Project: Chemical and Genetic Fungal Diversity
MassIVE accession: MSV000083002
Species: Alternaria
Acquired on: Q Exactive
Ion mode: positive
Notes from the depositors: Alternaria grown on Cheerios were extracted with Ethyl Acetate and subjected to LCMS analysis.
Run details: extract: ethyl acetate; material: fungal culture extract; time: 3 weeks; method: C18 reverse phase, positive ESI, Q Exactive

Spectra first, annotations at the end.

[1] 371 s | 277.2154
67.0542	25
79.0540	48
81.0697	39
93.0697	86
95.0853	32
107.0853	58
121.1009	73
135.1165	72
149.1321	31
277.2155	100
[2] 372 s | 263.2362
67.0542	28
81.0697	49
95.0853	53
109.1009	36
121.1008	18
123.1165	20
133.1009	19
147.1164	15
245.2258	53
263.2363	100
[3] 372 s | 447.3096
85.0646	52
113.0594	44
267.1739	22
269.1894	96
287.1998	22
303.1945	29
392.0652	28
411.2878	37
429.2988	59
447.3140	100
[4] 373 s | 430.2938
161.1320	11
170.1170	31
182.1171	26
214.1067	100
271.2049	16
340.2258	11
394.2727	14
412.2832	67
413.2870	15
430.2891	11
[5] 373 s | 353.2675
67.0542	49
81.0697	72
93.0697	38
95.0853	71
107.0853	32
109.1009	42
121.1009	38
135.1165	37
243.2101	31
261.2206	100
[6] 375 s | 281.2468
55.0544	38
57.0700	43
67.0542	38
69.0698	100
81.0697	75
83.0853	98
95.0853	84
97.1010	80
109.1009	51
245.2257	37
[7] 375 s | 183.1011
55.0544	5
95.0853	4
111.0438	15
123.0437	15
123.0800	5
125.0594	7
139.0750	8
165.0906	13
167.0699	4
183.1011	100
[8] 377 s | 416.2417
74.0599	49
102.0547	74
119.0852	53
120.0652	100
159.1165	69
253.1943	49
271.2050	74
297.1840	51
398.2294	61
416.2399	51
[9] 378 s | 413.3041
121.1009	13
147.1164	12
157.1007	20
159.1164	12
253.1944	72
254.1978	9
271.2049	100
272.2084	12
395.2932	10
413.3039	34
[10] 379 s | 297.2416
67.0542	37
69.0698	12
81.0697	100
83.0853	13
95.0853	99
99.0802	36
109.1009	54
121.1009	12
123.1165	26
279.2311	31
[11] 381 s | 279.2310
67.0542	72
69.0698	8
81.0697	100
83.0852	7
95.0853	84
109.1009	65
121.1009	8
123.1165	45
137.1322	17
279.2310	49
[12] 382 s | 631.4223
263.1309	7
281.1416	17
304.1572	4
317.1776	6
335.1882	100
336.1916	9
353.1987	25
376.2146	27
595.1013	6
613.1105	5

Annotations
1 (277.2154): Composition C18H29O2+; not identified further. Possibly formed in the source.
2 (263.2362): Composition C18H31O+; not identified further. Likely class: Fatty Acyls.
3 (447.3096): Unassigned.
4 (430.2938): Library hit: CCC(C)c1c(O)c(C(=O)C2C3C(C)CC(C)CC3C=CC2C2(C)OC2C)c(O)n1C; C26H39NO4; [M+H]+.
5 (353.2675): Composition C21H37O4+; not identified further. Likely class: Fatty Acyls.
6 (281.2468): Composition C18H33O2+; not identified further. Likely class: Fatty Acyls.
7 (183.1011): Ion C10H15O3+, likely [M+H]+ of C10H14O3; structure open.
8 (416.2417): Ion C24H34NO5+, likely [M+H]+ of C24H33NO5; structure open. Confidence 0.78.
9 (413.3041): Composition C27H41O3+; not identified further. Confidence 0.99.
10 (297.2416): Peaks explained: 109.1009 C8H13+, 95.0853 C7H11+, 81.0697 C6H9+, 67.0542 C5H7+. Composition C18H33O3+; not identified further. Confidence 1.00.
11 (279.2310): Composition C18H31O2+; not identified further. Likely class: Fatty Acyls.
12 (631.4223): Unassigned.
